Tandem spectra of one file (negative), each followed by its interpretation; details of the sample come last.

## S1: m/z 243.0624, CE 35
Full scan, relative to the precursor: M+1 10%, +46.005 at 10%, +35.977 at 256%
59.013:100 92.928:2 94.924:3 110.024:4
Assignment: Ion C9H11N2O6-, likely [M-H]- of C9H12N2O6; structure open. Confidence 0.98. Retention 169 s.
Peak assignments: 59.013 C2H3O2- (loss of C7H8N2O4)
Structure candidates for C9H12N2O6 [M-H]-, most likely first: Pseudouridine, O=c1[nH]cc(C2OC(CO)C(O)C2O)c(=O)[nH]1, p=0.35; O=c1cc(C2OC(CO)C(O)C2O)[nH]c(=O)[nH]1, p=0.04; something else, p=0.61

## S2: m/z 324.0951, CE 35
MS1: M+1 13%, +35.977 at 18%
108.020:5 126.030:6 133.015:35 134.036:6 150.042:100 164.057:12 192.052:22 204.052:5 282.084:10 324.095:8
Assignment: Composition C12H14N5O6-; not identified further. Class: Purine nucleosides. Confidence 1.00. Retention 170 s.
Peak assignments: 108.020 C4H2N3O-; 126.030 C4H4N3O2- (loss of C8H10N2O4); 134.036 C6H4N3O- (loss of C6H10N2O5); 150.042 C5H4N5O- (loss of C7H10O5); 164.057 C6H6N5O- (loss of C6H8O5); 192.052 C7H6N5O2- (loss of C5H8O4); 204.052 C8H6N5O2- (loss of C4H8O4); 282.084 C10H12N5O5- (loss of C2H2O); 324.095 C12H14N5O6- precursor

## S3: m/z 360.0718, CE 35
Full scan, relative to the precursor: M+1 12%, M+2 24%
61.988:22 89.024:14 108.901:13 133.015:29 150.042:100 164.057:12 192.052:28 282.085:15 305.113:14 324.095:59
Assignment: Composition C12H15ClN5O6-; not identified further. Class: Purine nucleosides. Confidence 0.99. Retention 171 s.
Peak assignments: 89.024 C3H5O3-; 150.042 C5H4N5O-; 164.057 C6H6N5O- (loss of C6H9ClO5); 192.052 C7H6N5O2- (loss of C5H9ClO4); 324.095 C12H14N5O6- (loss of HCl)

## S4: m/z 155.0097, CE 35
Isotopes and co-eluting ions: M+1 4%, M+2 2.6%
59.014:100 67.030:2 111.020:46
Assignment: Ion C5H3N2O4-, likely [M-H]- of C5H4N2O4; structure open. Confidence 0.97. Retention 172 s.
Peak assignments: 59.014 C2H3O2- (loss of C3N2O2); 111.020 C4H3N2O2- (loss of CO2)
Structure candidates for C5H4N2O4 [M-H]-, most likely first: Orotic acid, O=C(O)c1cc(O)nc(O)n1, p=0.15; something else, p=0.85

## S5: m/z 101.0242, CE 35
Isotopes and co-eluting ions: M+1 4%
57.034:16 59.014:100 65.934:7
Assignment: Composition C4H5O3-; not identified further. Confidence 0.92. Retention 175 s.
Peak assignments: 57.034 C3H5O- (loss of CO2); 59.014 C2H3O2- (loss of C2H2O)

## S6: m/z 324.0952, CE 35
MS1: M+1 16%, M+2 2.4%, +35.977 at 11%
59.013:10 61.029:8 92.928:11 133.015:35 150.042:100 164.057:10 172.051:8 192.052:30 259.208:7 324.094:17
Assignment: Ion C12H14N5O6-, likely [M-H]- of C12H15N5O6; structure open. Class: Purine nucleosides. Confidence 0.96. Retention 176 s.
Peak assignments: 59.013 C2H3O2-; 61.029 C2H5O2-; 150.042 C5H4N5O- (loss of C7H10O5); 164.057 C6H6N5O- (loss of C6H8O5); 172.051 C9H6N3O- (loss of C3H8N2O5); 192.052 C7H6N5O2- (loss of C5H8O4); 324.094 C12H14N5O6- precursor
Structure candidates for C12H15N5O6 [M-H]-, most likely first: CC(=O)Nc1nc2c(ncn2C2OC(CO)C(O)C2O)c(=O)[nH]1, p=0.26; something else, p=0.74

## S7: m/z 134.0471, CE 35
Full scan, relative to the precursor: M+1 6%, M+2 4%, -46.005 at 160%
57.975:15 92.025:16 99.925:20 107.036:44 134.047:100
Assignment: Composition C5H4N5-; not identified further. Confidence 1.00. Retention 178 s.
Peak assignments: 92.025 C4H2N3- (loss of CH2N2); 107.036 C4H3N4- (loss of HCN); 134.047 C5H4N5- precursor

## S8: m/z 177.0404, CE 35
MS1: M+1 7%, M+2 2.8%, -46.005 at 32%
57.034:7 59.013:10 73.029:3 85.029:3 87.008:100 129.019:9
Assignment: Putatively 2-keto-3-deoxy-d-gluconic acid (C6H10O6, [M-H]-): OC(CO)C(O)CC(=O)C(=O)O. (Keto acids and derivatives). Retention 179 s.
Peak assignments: 57.034 C3H5O- (loss of C3H4O5); 59.013 C2H3O2- acetate or sugar cross-ring ion; 73.029 C3H5O2- (loss of C3H4O4); 85.029 C4H5O2- (loss of C2H4O4); 87.008 C3H3O3- (loss of C3H6O3); 129.019 C5H5O4- (loss of CH4O2)

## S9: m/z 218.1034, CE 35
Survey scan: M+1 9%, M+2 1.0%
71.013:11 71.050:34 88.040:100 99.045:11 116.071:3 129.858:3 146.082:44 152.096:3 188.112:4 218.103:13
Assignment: Putatively pantothenic acid (C9H17NO5, [M-H]-): OC(C(=O)NCCC(=O)O)C(C)(C)CO. (Organooxygen compounds). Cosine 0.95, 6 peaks. Retention 182 s.
Peak assignments: 71.013 C3H3O2- (loss of C6H13NO3); 71.050 C4H7O- (loss of C5H9NO4); 88.040 C3H6NO2- (loss of C6H10O3); 99.045 C5H7O2- (loss of C4H9NO3); 116.071 C5H10NO2- (loss of C4H6O3); 146.082 C6H12NO3- (loss of C3H4O2); 218.103 C9H16NO5- precursor

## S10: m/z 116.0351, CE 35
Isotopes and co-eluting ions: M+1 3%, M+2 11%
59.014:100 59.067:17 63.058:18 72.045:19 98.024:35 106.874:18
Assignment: Best ion formula, uncertain: C4H6NO3-. Confidence 0.67. Retention 187 s.
Peak assignments: 59.014 C2H3O2- (loss of C2H3NO); 72.045 C3H6NO- (loss of CO2); 98.024 C4H4NO2- (loss of H2O)

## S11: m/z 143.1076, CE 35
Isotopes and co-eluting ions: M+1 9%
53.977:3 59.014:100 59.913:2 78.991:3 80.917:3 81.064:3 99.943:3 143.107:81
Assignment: Ion C8H15O2-, likely [M-H]- of C8H16O2; structure open. Confidence 0.95. Retention 188 s.
Peak assignments: 59.014 C2H3O2- (loss of C6H12); 143.107 C8H15O2- precursor
Structure candidates for C8H16O2 [M-H]-, most likely first: Hexyl acetate, CCCCCCOC(C)=O, p=0.24; something else, p=0.76

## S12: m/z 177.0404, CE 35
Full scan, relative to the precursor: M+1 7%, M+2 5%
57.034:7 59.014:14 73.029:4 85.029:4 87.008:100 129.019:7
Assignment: Level 2: 2-keto-3-deoxy-d-gluconic acid | C6H10O6 | [M-H]- | O=C(O)C(=O)CC(O)C(O)CO. Class: Organic acids and derivatives / Keto acids and derivatives. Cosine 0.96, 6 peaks. Retention 188 s.
Peak assignments: 57.034 C3H5O- (loss of C3H4O5); 59.014 C2H3O2- acetate or sugar cross-ring ion; 73.029 C3H5O2- (loss of C3H4O4); 85.029 C4H5O2- (loss of C2H4O4); 87.008 C3H3O3- (loss of C3H6O3); 129.019 C5H5O4- (loss of CH4O2)

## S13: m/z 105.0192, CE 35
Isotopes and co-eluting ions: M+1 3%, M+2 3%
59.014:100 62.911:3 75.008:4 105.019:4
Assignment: Composition C3H5O4-; not identified further. Confidence 1.00. Retention 188 s.
Peak assignments: 59.014 C2H3O2- (loss of CH2O2); 105.019 C3H5O4- precursor

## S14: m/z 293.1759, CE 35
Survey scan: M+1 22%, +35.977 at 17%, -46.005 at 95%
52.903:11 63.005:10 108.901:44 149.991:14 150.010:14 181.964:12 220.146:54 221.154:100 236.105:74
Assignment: Composition C17H25O4-; not identified further. Confidence 1.00. Retention 191 s.
Peak assignments: 220.146 C14H20O2-•; 221.154 C14H21O2- (loss of C3H4O2); 236.105 C13H16O4-•

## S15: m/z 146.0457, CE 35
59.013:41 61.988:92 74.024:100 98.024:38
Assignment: Composition C5H8NO4-; not identified further. Class: Carboxylic acids and derivatives. Confidence 1.00. Retention 192 s.
Peak assignments: 59.013 C2H3O2- (loss of C3H5NO2); 74.024 C2H4NO2- (loss of C3H4O2); 98.024 C4H4NO2- (loss of CH4O2)

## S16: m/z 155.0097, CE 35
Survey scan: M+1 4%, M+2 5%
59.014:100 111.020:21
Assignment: Ion C5H3N2O4-, likely [M-H]- of C5H4N2O4; structure open. Confidence 0.89. Retention 196 s.
Peak assignments: 59.014 C2H3O2- (loss of C3N2O2); 111.020 C4H3N2O2- (loss of CO2)
Structure candidates for C5H4N2O4 [M-H]-, most likely first: Orotic acid, O=C(O)c1cc(O)nc(O)n1, p=0.15; something else, p=0.85

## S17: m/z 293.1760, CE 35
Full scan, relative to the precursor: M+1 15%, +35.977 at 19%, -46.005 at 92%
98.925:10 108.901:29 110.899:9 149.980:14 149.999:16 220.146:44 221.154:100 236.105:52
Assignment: Composition C17H25O4-; not identified further. Confidence 1.00. Retention 196 s.
Peak assignments: 220.146 C14H20O2-•; 221.154 C14H21O2- (loss of C3H4O2); 236.105 C13H16O4-•

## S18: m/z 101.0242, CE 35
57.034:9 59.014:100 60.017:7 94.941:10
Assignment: Ion C4H5O3-, likely [M-H]- of C4H6O3; structure open. Confidence 0.95. Retention 198 s.
Peak assignments: 57.034 C3H5O- (loss of CO2); 59.014 C2H3O2- (loss of C2H2O)
Structure candidates for C4H6O3 [M-H]-, most likely first: 3-hydroxybut-3-enoic Acid, C=C(O)CC(=O)O, p=0.10; Acetic anhydride, CC(=O)OC(C)=O, p=0.04; something else, p=0.86

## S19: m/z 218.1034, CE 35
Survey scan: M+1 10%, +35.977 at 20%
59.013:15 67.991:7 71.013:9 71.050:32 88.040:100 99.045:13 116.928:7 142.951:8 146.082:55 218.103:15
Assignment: Putatively pantothenic acid (C9H17NO5, [M-H]-): CC(C)(CO)C(O)C(=O)NCCC(=O)O. (Organic oxygen compounds / Organooxygen compounds). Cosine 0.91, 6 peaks. Retention 199 s.
Peak assignments: 59.013 C2H3O2- acetate or sugar cross-ring ion; 71.013 C3H3O2- (loss of C6H13NO3); 71.050 C4H7O- (loss of C5H9NO4); 88.040 C3H6NO2- (loss of C6H10O3); 99.045 C5H7O2- (loss of C4H9NO3); 146.082 C6H12NO3- (loss of C3H4O2); 218.103 C9H16NO5- precursor

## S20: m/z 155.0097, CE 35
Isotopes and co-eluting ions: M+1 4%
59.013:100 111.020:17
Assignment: Ion C5H3N2O4-, likely [M-H]- of C5H4N2O4; structure open. Confidence 0.89. Retention 201 s.
Peak assignments: 59.013 C2H3O2- (loss of C3N2O2); 111.020 C4H3N2O2- (loss of CO2)
Structure candidates for C5H4N2O4 [M-H]-, most likely first: Orotic acid, O=C(O)c1cc(O)nc(O)n1, p=0.15; something else, p=0.85

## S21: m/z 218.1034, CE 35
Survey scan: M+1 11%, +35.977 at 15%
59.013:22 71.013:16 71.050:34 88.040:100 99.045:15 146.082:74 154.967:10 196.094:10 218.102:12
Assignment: pantothenic acid, C9H17NO5, [M-H]-, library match (level 2). SMILES CC(C)(CO)C(O)C(=O)NCCC(=O)O. (Organooxygen compounds). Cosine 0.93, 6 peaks. Retention 204 s.
Peak assignments: 59.013 C2H3O2- acetate or sugar cross-ring ion; 71.013 C3H3O2- (loss of C6H13NO3); 71.050 C4H7O- (loss of C5H9NO4); 88.040 C3H6NO2- (loss of C6H10O3); 99.045 C5H7O2- (loss of C4H9NO3); 146.082 C6H12NO3- (loss of C3H4O2); 218.102 C9H16NO5- precursor

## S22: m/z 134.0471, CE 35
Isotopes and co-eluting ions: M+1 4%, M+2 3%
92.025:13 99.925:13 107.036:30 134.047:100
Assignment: Ion C5H4N5-, likely [M-H]- of C5H5N5; structure open. Confidence 0.98. Retention 204 s.
Peak assignments: 92.025 C4H2N3- (loss of CH2N2); 107.036 C4H3N4- (loss of HCN); 134.047 C5H4N5- precursor
Structure candidates for C5H5N5 [M-H]-, most likely first: Adenine, Nc1nc[nH]c2ncnc1-2, p=0.42; 2-Aminopurine, Nc1ncc2[nH]cnc2n1, p=0.05; something else, p=0.53

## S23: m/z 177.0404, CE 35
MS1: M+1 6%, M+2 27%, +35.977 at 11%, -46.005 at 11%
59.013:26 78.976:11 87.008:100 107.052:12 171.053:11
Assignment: Composition C6H9O6-; not identified further. Confidence 1.00. Retention 205 s.
Peak assignments: 59.013 C2H3O2- (loss of C4H6O4); 87.008 C3H3O3- (loss of C3H6O3)

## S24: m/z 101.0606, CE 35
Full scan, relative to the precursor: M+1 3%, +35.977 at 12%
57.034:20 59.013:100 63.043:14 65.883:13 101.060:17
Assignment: Composition C5H9O2-; not identified further. Confidence 0.93. Retention 209 s.
Peak assignments: 57.034 C3H5O- (loss of C2H4O); 59.013 C2H3O2- (loss of C3H6); 101.060 C5H9O2- precursor

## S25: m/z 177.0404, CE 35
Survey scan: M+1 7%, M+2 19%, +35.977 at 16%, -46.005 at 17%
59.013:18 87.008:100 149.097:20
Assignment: Composition C6H9O6-; not identified further. Confidence 0.99. Retention 210 s.
Peak assignments: 59.013 C2H3O2- (loss of C4H6O4); 87.008 C3H3O3- (loss of C3H6O3)

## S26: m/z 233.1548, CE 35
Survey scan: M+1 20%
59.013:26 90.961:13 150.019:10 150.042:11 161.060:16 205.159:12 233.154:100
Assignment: Composition C15H21O2-; not identified further. Confidence 0.96. Retention 218 s.
Peak assignments: 59.013 C2H3O2- (loss of C13H18); 161.060 C10H9O2- (loss of C5H12); 205.159 C14H21O- (loss of CO); 233.154 C15H21O2- precursor

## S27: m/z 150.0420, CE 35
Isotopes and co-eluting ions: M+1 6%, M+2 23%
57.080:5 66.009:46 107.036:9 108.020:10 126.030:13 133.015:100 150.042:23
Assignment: [M-H]-, C5H5N5O, Nc1nc2nc[nH]c2c(=O)[nH]1, guanine [level 2]. Belongs to Organoheterocyclic compounds > Imidazopyrimidines. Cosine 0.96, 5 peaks. Retention 219 s.
Peak assignments: 107.036 C4H3N4- (loss of HNCO); 108.020 C4H2N3O- (loss of CH2N2); 150.042 C5H4N5O- precursor

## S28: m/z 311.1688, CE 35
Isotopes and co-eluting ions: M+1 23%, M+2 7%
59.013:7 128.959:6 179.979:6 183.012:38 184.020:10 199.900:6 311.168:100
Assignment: Ion C17H27O3S-, likely [M-H]- of C17H28O3S; structure open. Class: Benzene and substituted derivatives. Confidence 0.94. Retention 221 s.
Peak assignments: 59.013 C2H3O2-; 183.012 C8H7O3S- (loss of C9H20); 184.020 C8H8O3S-•; 311.168 C17H27O3S- precursor
Structure candidates for C17H28O3S [M-H]-, most likely first: 4-undecan-3-ylbenzenesulfonic acid, CCCCCCCCC(CC)c1ccc(S(=O)(=O)O)cc1, p=0.13; 4-undecan-6-ylbenzenesulfonic acid, CCCCCC(CCCCC)c1ccc(S(=O)(=O)O)cc1, p=0.11; C11-LAS, CCCCCCC(CCCC)c1ccc(S(=O)(=O)O)cc1, p=0.07; 4-undecan-2-ylbenzenesulfonic acid, CCCCCCCCCC(C)c1ccc(S(=O)(=O)O)cc1, p=0.07; something else, p=0.62

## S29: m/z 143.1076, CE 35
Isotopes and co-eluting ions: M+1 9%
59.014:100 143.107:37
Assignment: Ion C8H15O2-, likely [M-H]- of C8H16O2; structure open. Confidence 0.95. Retention 223 s.
Peak assignments: 59.014 C2H3O2- (loss of C6H12); 143.107 C8H15O2- precursor
Structure candidates for C8H16O2 [M-H]-, most likely first: Hexyl acetate, CCCCCCOC(C)=O, p=0.24; something else, p=0.76

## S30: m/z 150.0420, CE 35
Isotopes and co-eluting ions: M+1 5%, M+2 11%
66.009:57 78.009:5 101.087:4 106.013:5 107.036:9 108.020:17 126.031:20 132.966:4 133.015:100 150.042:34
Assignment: C5H5N5O, seen as [M-H]-. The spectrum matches guanine, Nc1nc2nc[nH]c2c(=O)[nH]1 (MSI level 2). Class: Imidazopyrimidines. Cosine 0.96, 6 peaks. Retention 229 s.
Peak assignments: 78.009 C3N3- (loss of C2H4N2O); 107.036 C4H3N4- (loss of HNCO); 108.020 C4H2N3O- (loss of CH2N2); 150.042 C5H4N5O- precursor

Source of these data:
Sample origin: Vibrio cholerae
Instrument: Thermo Fusion Orbitrap
This injection: genotype: wild type; method: hilic neg; material: bacterial cells; strain: N16961 background; sample source: Bacterial origin
Dataset: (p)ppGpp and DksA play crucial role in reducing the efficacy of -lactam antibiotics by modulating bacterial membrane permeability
